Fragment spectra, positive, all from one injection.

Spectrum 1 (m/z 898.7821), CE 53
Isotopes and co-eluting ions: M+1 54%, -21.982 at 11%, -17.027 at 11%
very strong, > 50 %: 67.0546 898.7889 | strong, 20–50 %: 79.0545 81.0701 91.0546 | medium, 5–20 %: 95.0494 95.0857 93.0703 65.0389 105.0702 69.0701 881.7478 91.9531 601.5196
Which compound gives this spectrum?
Likely formula C57H100O6 ([M+NH4]+, ion C57H104NO6+). Class: Glycerolipids. RT 50 s.
Peak formulas, by exact mass: m/z 65.0389 C5H5+; m/z 67.0546 C5H7+; m/z 69.0701 C5H9+; m/z 79.0545 C6H7+; m/z 81.0701 C6H9+; m/z 91.0546 C7H7+; m/z 93.0703 C7H9+; m/z 95.0494 C6H7O+; m/z 95.0857 C7H11+; m/z 105.0702 C8H9+; m/z 601.5196 C39H69O4+; m/z 898.7889 precursor

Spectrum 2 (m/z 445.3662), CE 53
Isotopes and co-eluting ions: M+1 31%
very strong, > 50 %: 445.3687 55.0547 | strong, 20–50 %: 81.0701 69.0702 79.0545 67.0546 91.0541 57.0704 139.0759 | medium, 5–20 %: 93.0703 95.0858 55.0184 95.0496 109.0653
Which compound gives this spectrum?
Composition C29H49O3+; not identified further. RT 54 s.
Peak formulas, by exact mass: m/z 55.0184 C3H3O+; m/z 55.0547 C4H7+; m/z 57.0704 C4H9+; m/z 67.0546 C5H7+; m/z 69.0702 C5H9+; m/z 79.0545 C6H7+; m/z 81.0701 C6H9+; m/z 91.0541 C7H7+; m/z 93.0703 C7H9+; m/z 95.0496 C6H7O+; m/z 95.0858 C7H11+; m/z 109.0653 C7H9O+; m/z 139.0759 C8H11O2+; m/z 445.3687 precursor
Chance of each structure for C29H48O3 [M+H]+: Cc1c(C)c2c(c(C)c1O)CC(=O)C(C)(CCCC(C)CCCC(C)CCCC(C)C)O2: 8%; Cc1c(C)c2c(c(C=O)c1O)CCC(C)(CCCC(C)CCCC(C)CCCC(C)C)O2: 7%; Cc1cc2c(c(C)c1OC=O)CCC(C)(CCCC(C)CCCC(C)CCCC(C)C)O2: 6%; Cc1c(OC=O)cc2c(c1C)OC(C)(CCCC(C)CCCC(C)CCCC(C)C)CC2: 4%; Cc1c(O)c(C=O)c(C)c2c1CCC(C)(CCCC(C)CCCC(C)CCCC(C)C)O2: 4%; other: 71%

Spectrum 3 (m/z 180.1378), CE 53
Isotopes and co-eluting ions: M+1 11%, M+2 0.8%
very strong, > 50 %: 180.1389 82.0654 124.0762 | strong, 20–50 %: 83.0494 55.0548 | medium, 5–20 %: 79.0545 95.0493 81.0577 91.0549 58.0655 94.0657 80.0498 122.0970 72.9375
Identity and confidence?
Composition C11H18NO+; not identified further. RT 60 s.
Peak formulas, by exact mass: m/z 55.0548 C4H7+ (C7H11NO lost); m/z 58.0655 C3H8N+ (C8H10O lost); m/z 79.0545 C6H7+ (C5H11NO lost); m/z 80.0498 C5H6N+ (C6H12O lost); m/z 82.0654 C5H8N+ (C6H10O lost); m/z 83.0494 C5H7O+ (C6H11N lost); m/z 91.0549 C7H7+ (C4H11NO lost); m/z 94.0657 C6H8N+ (C5H10O lost); m/z 95.0493 C6H7O+ (C5H11N lost); m/z 122.0970 C8H12N+ (C3H6O lost); m/z 124.0762 C7H10NO+ (C4H8 lost); m/z 180.1389 precursor

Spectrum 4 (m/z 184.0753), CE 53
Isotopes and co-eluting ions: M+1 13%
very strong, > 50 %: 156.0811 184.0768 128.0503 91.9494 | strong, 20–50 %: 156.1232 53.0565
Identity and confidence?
Composition C12H10NO+; not identified further. RT 81 s.
Peak formulas, by exact mass: m/z 128.0503 C9H6N+ (C3H4O lost); m/z 156.0811 C11H10N+ (CO lost); m/z 184.0768 precursor
Chance of each structure for C12H9NO [M+H]+: (2-cyclopropylindol-3-ylidene)methanone, O=C=C1C(C2CC2)=Nc2ccccc21: 12%; other: 88%

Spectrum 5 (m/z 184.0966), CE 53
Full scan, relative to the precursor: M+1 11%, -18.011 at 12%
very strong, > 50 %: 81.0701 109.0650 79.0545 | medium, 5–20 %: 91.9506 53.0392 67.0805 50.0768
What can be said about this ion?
Composition C9H14NO3+; not identified further. Class: Carboxylic acids and derivatives. RT 88 s.
Peak formulas, by exact mass: m/z 53.0392 C4H5+ (C5H9NO3 lost); m/z 79.0545 C6H7+ (C3H7NO3 lost); m/z 81.0701 C6H9+ (C3H5NO3 lost); m/z 109.0650 C7H9O+ (C2H5NO2 lost)

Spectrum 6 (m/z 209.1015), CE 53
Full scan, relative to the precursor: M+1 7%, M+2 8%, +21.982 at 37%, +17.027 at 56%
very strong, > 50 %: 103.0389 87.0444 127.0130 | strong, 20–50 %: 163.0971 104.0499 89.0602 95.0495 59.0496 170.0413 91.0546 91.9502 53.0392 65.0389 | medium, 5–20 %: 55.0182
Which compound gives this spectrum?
Composition C8H17O6+; not identified further. RT 91 s.
Peak formulas, by exact mass: m/z 53.0392 C4H5+ (C4H12O6 lost); m/z 55.0182 C3H3O+ (C5H14O5 lost); m/z 59.0496 C3H7O+ (C5H10O5 lost); m/z 65.0389 C5H5+ (C3H12O6 lost); m/z 87.0444 C4H7O2+ (C4H10O4 lost); m/z 89.0602 C4H9O2+ (C4H8O4 lost); m/z 91.0546 C7H7+ (CH10O6 lost); m/z 95.0495 C6H7O+ (C2H10O5 lost); m/z 103.0389 C4H7O3+ (C4H10O3 lost); m/z 163.0971 C7H15O4+ (CH2O2 lost)

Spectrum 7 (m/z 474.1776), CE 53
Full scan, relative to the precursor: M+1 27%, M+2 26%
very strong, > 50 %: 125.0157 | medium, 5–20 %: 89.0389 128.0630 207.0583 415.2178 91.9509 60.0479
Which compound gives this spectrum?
No confident match or formula. RT 130 s.

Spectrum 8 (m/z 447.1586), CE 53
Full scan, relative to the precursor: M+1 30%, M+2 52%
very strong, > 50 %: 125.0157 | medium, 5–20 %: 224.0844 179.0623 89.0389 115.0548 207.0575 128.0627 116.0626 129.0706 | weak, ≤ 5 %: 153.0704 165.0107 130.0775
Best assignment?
Composition C24H29Cl2N2O2+; not identified further. RT 130 s.
Peak formulas, by exact mass: m/z 89.0389 C7H5+; m/z 115.0548 C9H7+; m/z 125.0157 C7H6Cl+; m/z 129.0706 C10H9+; m/z 153.0704 C12H9+; m/z 165.0107 C9H6ClO+; m/z 179.0623 C11H12Cl+; m/z 207.0575 C12H12ClO+; m/z 224.0844 C12H15ClNO+
Chance of each structure for C12H14ClNO [2M+H]+: Norketamine, NC1(c2ccccc2Cl)CCCCC1=O: 30%; other: 70%

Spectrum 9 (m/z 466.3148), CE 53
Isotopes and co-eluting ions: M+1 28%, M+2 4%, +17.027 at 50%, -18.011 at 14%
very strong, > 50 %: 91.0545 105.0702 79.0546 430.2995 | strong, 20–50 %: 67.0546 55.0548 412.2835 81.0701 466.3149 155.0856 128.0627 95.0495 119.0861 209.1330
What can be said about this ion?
Composition C26H44NO6+; not identified further. Class: Steroids and steroid derivatives. RT 173 s.
Peak formulas, by exact mass: m/z 55.0548 C4H7+; m/z 67.0546 C5H7+; m/z 79.0546 C6H7+; m/z 81.0701 C6H9+; m/z 91.0545 C7H7+; m/z 95.0495 C6H7O+; m/z 105.0702 C8H9+; m/z 119.0861 C9H11+; m/z 128.0627 C10H8+•; m/z 155.0856 C12H11+; m/z 209.1330 C16H17+; m/z 412.2835 C23H40O6+•; m/z 466.3149 precursor

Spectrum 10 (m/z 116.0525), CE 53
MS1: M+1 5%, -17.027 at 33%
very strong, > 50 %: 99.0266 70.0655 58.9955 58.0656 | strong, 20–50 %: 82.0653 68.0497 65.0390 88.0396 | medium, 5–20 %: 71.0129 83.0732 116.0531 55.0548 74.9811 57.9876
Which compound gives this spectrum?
Best ion formula, uncertain: C5H10NS+. RT 179 s.
Peak formulas, by exact mass: m/z 55.0548 C4H7+ (CH3NS lost); m/z 58.0656 C3H8N+ (C2H2S lost); m/z 58.9955 C2H3S+ (C3H7N lost); m/z 65.0390 C5H5+ (H5NS lost); m/z 68.0497 C4H6N+ (CH4S lost); m/z 70.0655 C4H8N+ (CH2S lost); m/z 82.0653 C5H8N+ (H2S lost); m/z 99.0266 C5H7S+ (NH3 lost); m/z 116.0531 precursor

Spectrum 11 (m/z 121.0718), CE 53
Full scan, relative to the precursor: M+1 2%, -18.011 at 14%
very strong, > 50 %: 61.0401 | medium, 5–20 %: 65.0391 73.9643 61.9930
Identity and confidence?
Composition C2H9N4O2+; not identified further. RT 208 s.

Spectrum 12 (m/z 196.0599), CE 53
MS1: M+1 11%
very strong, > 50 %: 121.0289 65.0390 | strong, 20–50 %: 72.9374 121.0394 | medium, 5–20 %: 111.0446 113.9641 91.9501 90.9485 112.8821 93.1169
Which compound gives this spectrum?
Composition C9H10NO4+; not identified further. RT 221 s.
Peak formulas, by exact mass: m/z 65.0390 C5H5+ (C4H5NO4 lost); m/z 111.0446 C6H7O2+ (C3H3NO2 lost); m/z 121.0289 C7H5O2+ (C2H5NO2 lost)

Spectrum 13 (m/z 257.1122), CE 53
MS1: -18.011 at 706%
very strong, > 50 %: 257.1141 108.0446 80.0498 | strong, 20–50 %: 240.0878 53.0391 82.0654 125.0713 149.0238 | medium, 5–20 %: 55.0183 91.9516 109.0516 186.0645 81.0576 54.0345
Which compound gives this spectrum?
Composition C11H17N2O5+; not identified further. RT 238 s.
Peak formulas, by exact mass: m/z 53.0391 C4H5+; m/z 54.0345 C3H4N+; m/z 55.0183 C3H3O+; m/z 80.0498 C5H6N+ (C6H11NO5 lost); m/z 82.0654 C5H8N+ (C6H9NO5 lost); m/z 108.0446 C6H6NO+ (C5H11NO4 lost); m/z 125.0713 C6H9N2O+ (C5H8O4 lost); m/z 149.0238 C8H5O3+ (C3H12N2O2 lost); m/z 240.0878 C11H14NO5+ (NH3 lost); m/z 257.1141 precursor

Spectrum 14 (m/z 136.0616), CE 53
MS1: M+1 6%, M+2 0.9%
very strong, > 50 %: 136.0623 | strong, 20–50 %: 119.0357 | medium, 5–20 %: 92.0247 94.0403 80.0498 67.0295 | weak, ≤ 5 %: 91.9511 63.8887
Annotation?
Composition C5H6N5+; not identified further. Class: Imidazopyrimidines. RT 293 s.
Peak formulas, by exact mass: m/z 67.0295 C3H3N2+ (C2H3N3 lost); m/z 92.0247 C4H2N3+ (CH4N2 lost); m/z 94.0403 C4H4N3+ (CH2N2 lost); m/z 119.0357 C5H3N4+ (NH3 lost); m/z 136.0623 precursor

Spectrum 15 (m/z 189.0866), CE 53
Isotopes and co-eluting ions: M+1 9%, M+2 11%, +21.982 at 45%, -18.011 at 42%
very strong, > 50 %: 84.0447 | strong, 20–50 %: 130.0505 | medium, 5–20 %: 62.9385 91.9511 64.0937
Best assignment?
Composition C7H13N2O4+; not identified further. Class: Carboxylic acids and derivatives. RT 300 s.
Peak formulas, by exact mass: m/z 84.0447 C4H6NO+ (C3H7NO3 lost); m/z 130.0505 C5H8NO3+ (C2H5NO lost)
Chance of each structure for C7H12N2O4 [M+H]+: Aceglutamide, CC(=O)NC(CCC(N)=O)C(=O)O: 11%; other: 89%

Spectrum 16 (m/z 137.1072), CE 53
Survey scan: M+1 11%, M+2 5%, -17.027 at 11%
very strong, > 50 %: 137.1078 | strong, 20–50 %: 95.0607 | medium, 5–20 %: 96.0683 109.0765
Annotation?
Composition C8H13N2+; not identified further. RT 317 s.
Peak formulas, by exact mass: m/z 95.0607 C5H7N2+ (C3H6 lost); m/z 109.0765 C6H9N2+ (C2H4 lost); m/z 137.1078 precursor

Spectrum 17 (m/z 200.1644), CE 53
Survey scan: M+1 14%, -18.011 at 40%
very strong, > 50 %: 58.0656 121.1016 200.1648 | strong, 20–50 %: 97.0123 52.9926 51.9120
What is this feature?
Composition C11H22NO2+; not identified further. RT 334 s.
Peak formulas, by exact mass: m/z 58.0656 C3H8N+ (C8H14O2 lost); m/z 121.1016 C9H13+ (C2H9NO2 lost); m/z 200.1648 precursor

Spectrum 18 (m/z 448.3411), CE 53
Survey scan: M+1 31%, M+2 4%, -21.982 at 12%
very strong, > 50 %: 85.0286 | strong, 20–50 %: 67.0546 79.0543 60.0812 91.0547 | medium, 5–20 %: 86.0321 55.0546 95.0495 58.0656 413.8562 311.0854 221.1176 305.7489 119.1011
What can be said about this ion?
Composition C27H46NO4+; not identified further. Class: Fatty Acyls. RT 337 s.
Peak formulas, by exact mass: m/z 55.0546 C4H7+; m/z 58.0656 C3H8N+; m/z 60.0812 C3H10N+; m/z 67.0546 C5H7+; m/z 79.0543 C6H7+; m/z 85.0286 C4H5O2+; m/z 91.0547 C7H7+; m/z 95.0495 C6H7O+; m/z 221.1176 C13H17O3+

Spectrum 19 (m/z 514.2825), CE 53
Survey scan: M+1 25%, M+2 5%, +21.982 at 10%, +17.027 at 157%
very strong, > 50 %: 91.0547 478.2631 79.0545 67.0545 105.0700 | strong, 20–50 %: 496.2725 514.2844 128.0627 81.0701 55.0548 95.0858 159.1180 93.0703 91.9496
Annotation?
Level 4: C26H44NO7S+. RT 357 s.
Peak formulas, by exact mass: m/z 55.0548 C4H7+; m/z 67.0545 C5H7+; m/z 79.0545 C6H7+; m/z 81.0701 C6H9+; m/z 91.0547 C7H7+; m/z 93.0703 C7H9+; m/z 95.0858 C7H11+; m/z 105.0700 C8H9+; m/z 128.0627 C10H8+•; m/z 159.1180 C12H15+; m/z 478.2631 C26H40NO5S+ (2 H2O lost); m/z 514.2844 precursor

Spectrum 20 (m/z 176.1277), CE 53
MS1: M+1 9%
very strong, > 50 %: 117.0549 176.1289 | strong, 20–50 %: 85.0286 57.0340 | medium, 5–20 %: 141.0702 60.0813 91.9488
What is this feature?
Likely formula C8H18NO3 ([M]+, ion C8H18NO3+). RT 376 s.
Peak formulas, by exact mass: m/z 57.0340 C3H5O+ (C5H13NO2 lost); m/z 60.0813 C3H10N+ (C5H8O3 lost); m/z 85.0286 C4H5O2+ (C4H13NO lost); m/z 117.0549 C5H9O3+ (C3H9N lost); m/z 176.1289 precursor
Chance of each structure for C8H18NO3 [M]+: [(2R)-2-hydroxy-4-methoxy-4-oxobutyl]-trimethylazanium, COC(=O)CC(O)C[N+](C)(C)C: 49%; other: 51%

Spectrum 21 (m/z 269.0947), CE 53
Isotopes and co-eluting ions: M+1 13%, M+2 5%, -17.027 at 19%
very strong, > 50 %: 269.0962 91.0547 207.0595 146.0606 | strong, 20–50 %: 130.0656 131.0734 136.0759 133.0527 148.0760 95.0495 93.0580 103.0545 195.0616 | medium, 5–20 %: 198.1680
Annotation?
Best ion formula, uncertain: C12H17N2O3S+. RT 380 s.
Peak formulas, by exact mass: m/z 91.0547 C7H7+ (C5H10N2O3S lost); m/z 95.0495 C6H7O+ (C6H10N2O2S lost); m/z 103.0545 C8H7+ (C4H10N2O3S lost); m/z 130.0656 C9H8N+ (C3H9NO3S lost); m/z 131.0734 C9H9N+•; m/z 133.0527 C8H7NO+•; m/z 136.0759 C8H10NO+ (C4H7NO2S lost); m/z 146.0606 C9H8NO+ (C3H9NO2S lost); m/z 148.0760 C9H10NO+ (C3H7NO2S lost); m/z 207.0595 C10H11N2OS+ (C2H6O2 lost); m/z 269.0962 precursor

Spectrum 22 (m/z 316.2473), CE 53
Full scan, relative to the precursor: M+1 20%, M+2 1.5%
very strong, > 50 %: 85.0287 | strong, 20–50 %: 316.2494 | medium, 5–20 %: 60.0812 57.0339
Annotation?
Composition C17H34NO4+; not identified further. Class: Fatty Acyls. RT 383 s.
Peak formulas, by exact mass: m/z 57.0339 C3H5O+; m/z 60.0812 C3H10N+; m/z 85.0287 C4H5O2+; m/z 316.2494 precursor

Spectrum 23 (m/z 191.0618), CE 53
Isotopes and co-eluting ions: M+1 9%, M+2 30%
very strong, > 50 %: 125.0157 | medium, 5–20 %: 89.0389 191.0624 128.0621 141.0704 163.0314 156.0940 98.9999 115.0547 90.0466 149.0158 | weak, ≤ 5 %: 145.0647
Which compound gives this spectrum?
Composition C12H12Cl+; not identified further. Class: Benzene and substituted derivatives. RT 387 s.
Peak formulas, by exact mass: m/z 89.0389 C7H5+ (C5H7Cl lost); m/z 98.9999 C5H4Cl+ (C7H8 lost); m/z 115.0547 C9H7+ (C3H5Cl lost); m/z 125.0157 C7H6Cl+ (C5H6 lost); m/z 128.0621 C10H8+•; m/z 141.0704 C11H9+ (CH3Cl lost); m/z 149.0158 C9H6Cl+ (C3H6 lost); m/z 156.0940 C12H12+•; m/z 163.0314 C10H8Cl+ (C2H4 lost); m/z 191.0624 precursor

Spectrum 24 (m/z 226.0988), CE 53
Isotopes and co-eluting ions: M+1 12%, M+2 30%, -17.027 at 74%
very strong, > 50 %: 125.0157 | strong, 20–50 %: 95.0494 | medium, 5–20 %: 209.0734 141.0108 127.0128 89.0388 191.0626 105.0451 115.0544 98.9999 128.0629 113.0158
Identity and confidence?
Composition C12H17ClNO+; not identified further. RT 393 s.
Peak formulas, by exact mass: m/z 89.0388 C7H5+ (C5H12ClNO lost); m/z 95.0494 C6H7O+ (C6H10ClN lost); m/z 98.9999 C5H4Cl+ (C7H13NO lost); m/z 113.0158 C6H6Cl+ (C6H11NO lost); m/z 115.0544 C9H7+ (C3H10ClNO lost); m/z 125.0157 C7H6Cl+ (C5H11NO lost); m/z 141.0108 C7H6ClO+ (C5H11N lost); m/z 191.0626 C12H12Cl+ (H2O + NH3 lost); m/z 209.0734 C12H14ClO+ (NH3 lost)

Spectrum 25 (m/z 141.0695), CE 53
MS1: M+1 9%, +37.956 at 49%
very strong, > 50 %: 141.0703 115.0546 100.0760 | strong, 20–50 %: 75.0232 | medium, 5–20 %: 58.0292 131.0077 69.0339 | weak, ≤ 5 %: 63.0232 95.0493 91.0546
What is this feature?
Composition C11H9+; not identified further. May be an in-source fragment. RT 397 s.
Peak formulas, by exact mass: m/z 63.0232 C5H3+ (C6H6 lost); m/z 91.0546 C7H7+ (C4H2 lost); m/z 115.0546 C9H7+ (C2H2 lost); m/z 141.0703 precursor

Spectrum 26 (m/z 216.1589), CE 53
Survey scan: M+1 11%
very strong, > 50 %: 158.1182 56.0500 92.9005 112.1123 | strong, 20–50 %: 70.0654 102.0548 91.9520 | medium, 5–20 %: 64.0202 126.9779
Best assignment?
Likely formula C11H21NO3 ([M+H]+, ion C11H22NO3+). Class: Carboxylic acids and derivatives. RT 406 s.
Peak formulas, by exact mass: m/z 56.0500 C3H6N+ (C8H16O3 lost); m/z 70.0654 C4H8N+ (C7H14O3 lost); m/z 102.0548 C4H8NO2+ (C7H14O lost); m/z 112.1123 C7H14N+ (C4H8O3 lost); m/z 158.1182 C8H16NO2+ (C3H6O lost)
Chance of each structure for C11H21NO3 [M+H]+: CC(=O)CC(C)NC(CC(C)C)C(=O)O: 20%; CCC(C)C(NC(C)CC(C)=O)C(=O)O: 9%; other: 71%

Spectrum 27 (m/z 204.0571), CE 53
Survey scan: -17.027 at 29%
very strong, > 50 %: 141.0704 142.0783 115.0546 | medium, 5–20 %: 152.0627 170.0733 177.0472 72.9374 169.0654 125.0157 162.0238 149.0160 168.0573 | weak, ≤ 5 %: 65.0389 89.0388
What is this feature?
Composition C12H11ClN+; not identified further. Another ion of the same compound would help confirm this. RT 413 s.
Peak formulas, by exact mass: m/z 65.0389 C5H5+ (C7H6ClN lost); m/z 89.0388 C7H5+ (C5H6ClN lost); m/z 115.0546 C9H7+ (C3H4ClN lost); m/z 125.0157 C7H6Cl+ (C5H5N lost); m/z 141.0704 C11H9+ (CH2ClN lost); m/z 142.0783 C11H10+•; m/z 149.0160 C9H6Cl+ (C3H5N lost); m/z 152.0627 C12H8+•; m/z 177.0472 C11H10Cl+ (HCN lost)

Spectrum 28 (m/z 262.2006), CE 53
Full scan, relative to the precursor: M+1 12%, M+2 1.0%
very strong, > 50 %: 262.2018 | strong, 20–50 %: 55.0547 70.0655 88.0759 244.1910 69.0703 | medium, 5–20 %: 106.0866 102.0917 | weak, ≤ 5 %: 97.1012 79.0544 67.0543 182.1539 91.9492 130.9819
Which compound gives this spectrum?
Likely formula C13H27NO4 ([M+H]+, ion C13H28NO4+). Class: Fatty Acyls. RT 433 s.
Peak formulas, by exact mass: m/z 55.0547 C4H7+; m/z 67.0543 C5H7+ (C8H21NO4 lost); m/z 69.0703 C5H9+ (C8H19NO4 lost); m/z 70.0655 C4H8N+ (C9H20O4 lost); m/z 79.0544 C6H7+ (C7H21NO4 lost); m/z 88.0759 C4H10NO+ (C9H18O3 lost); m/z 97.1012 C7H13+ (C6H15NO4 lost); m/z 102.0917 C5H12NO+ (C8H16O3 lost); m/z 106.0866 C4H12NO2+ (C9H16O2 lost); m/z 182.1539 C11H20NO+ (C2H8O3 lost); m/z 244.1910 C13H26NO3+ (H2O lost); m/z 262.2018 precursor
Chance of each structure for C13H27NO4 [M+H]+: O=C(O)CCCCCCCCN(CCO)CCO (in silico): 15%; other: 85%

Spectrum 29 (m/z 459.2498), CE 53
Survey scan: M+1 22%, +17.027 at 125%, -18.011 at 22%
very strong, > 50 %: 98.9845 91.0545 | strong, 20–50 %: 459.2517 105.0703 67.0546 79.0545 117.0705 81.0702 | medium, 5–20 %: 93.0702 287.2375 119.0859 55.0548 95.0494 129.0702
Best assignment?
Ion C23H40O7P+; neutral C23H39O7P, RDBE 5; structure open. RT 446 s.
Peak formulas, by exact mass: m/z 55.0548 C4H7+; m/z 67.0546 C5H7+; m/z 79.0545 C6H7+; m/z 81.0702 C6H9+; m/z 91.0545 C7H7+; m/z 93.0702 C7H9+; m/z 95.0494 C6H7O+; m/z 98.9845 H4O4P+; m/z 105.0703 C8H9+; m/z 117.0705 C9H9+; m/z 119.0859 C9H11+; m/z 129.0702 C10H9+; m/z 287.2375 C20H31O+ (C3H9O6P lost); m/z 459.2517 precursor

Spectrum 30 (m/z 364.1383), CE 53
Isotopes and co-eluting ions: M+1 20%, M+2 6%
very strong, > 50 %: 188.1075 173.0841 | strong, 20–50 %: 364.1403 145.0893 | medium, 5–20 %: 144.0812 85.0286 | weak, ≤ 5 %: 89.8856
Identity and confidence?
The ion is best explained as C18H22NO7+. RT 446 s.
Peak formulas, by exact mass: m/z 85.0286 C4H5O2+; m/z 144.0812 C10H10N+; m/z 145.0893 C10H11N+•; m/z 173.0841 C11H11NO+•; m/z 188.1075 C12H14NO+ (C6H8O6 lost); m/z 364.1403 precursor

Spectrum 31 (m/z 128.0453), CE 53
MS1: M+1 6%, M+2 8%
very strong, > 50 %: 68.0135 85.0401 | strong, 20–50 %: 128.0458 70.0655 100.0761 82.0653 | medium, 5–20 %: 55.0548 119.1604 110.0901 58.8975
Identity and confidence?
Likely formula C4H5N3O2 ([M+H]+, ion C4H6N3O2+). RT 459 s.
Peak formulas, by exact mass: m/z 68.0135 C3H2NO+ (CH4N2O lost); m/z 85.0401 C3H5N2O+ (HNCO lost); m/z 128.0458 precursor
Chance of each structure for C4H5N3O2 [M+H]+: 6-amino-1H-pyrimidine-2,4-dione, Nc1cc(=O)[nH]c(=O)[nH]1: 45%; 1,5-dihydro-1,3,5-triazepine-2,4-dione, O=C1NC=CNC(=O)N1: 12%; 1,2-dihydro-1,2,4-triazepine-3,5-dione, O=C1C=CNNC(=O)N1: 8%; 6-methylidene-1,3,5-triazinane-2,4-dione, C=C1NC(=O)NC(=O)N1: 6%; other: 29%

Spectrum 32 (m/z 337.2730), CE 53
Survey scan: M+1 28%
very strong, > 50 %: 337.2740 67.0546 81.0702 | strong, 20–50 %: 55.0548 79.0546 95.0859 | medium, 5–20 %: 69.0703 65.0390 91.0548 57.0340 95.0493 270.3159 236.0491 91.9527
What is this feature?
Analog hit: MG 18:1 | [M+H-H2O]+ | delta -2.0157 | -H2. Ion formula C21H37O3+. The link is tentative. RT 460 s.
Peak formulas, by exact mass: m/z 55.0548 C4H7+; m/z 57.0340 C3H5O+; m/z 65.0390 C5H5+; m/z 67.0546 C5H7+; m/z 69.0703 C5H9+; m/z 79.0546 C6H7+; m/z 81.0702 C6H9+; m/z 91.0548 C7H7+; m/z 95.0493 C6H7O+; m/z 95.0859 C7H11+; m/z 337.2740 precursor

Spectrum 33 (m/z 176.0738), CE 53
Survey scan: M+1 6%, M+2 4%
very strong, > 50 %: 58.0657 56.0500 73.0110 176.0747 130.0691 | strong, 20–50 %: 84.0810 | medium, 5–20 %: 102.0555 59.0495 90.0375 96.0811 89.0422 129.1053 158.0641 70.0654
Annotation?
Likely formula C7H13NO2S ([M+H]+, ion C7H14NO2S+). Class: Carboxylic acids and derivatives. RT 466 s.
Peak formulas, by exact mass: m/z 56.0500 C3H6N+ (C4H8O2S lost); m/z 58.0657 C3H8N+ (C4H6O2S lost); m/z 59.0495 C3H7O+ (C4H7NOS lost); m/z 70.0654 C4H8N+ (C3H6O2S lost); m/z 73.0110 C3H5S+ (C4H9NO2 lost); m/z 84.0810 C5H10N+ (C2H4O2S lost); m/z 89.0422 C4H9S+ (C3H5NO2 lost); m/z 90.0375 C3H8NS+ (C4H6O2 lost); m/z 96.0811 C6H10N+ (CH4O2S lost); m/z 102.0555 C4H8NO2+ (C3H6S lost); m/z 130.0691 C6H12NS+ (CH2O2 lost); m/z 158.0641 C7H12NOS+ (H2O lost); m/z 176.0747 precursor
Chance of each structure for C7H13NO2S [M+H]+: 2,2-dimethyl-1,3-thiazinane-4-carboxylic acid, CC1(C)NC(C(=O)O)CCS1: 40%; 2-ethyl-1,3-thiazinane-4-carboxylic acid, CCC1NC(C(=O)O)CCS1: 20%; other: 40%

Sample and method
Species: Rattus norvegicus
Instrument: Thermo Q Exactive Orbitrap
Material: serum
Health: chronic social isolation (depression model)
Treatment: vehicle (saline)
Time: 3 weeks treatment
Sample metadata: chromatography: HILIC; SeQuant ZIC-HILIC (150 x 2.1mm,5um); group: Chronic social isolation
Data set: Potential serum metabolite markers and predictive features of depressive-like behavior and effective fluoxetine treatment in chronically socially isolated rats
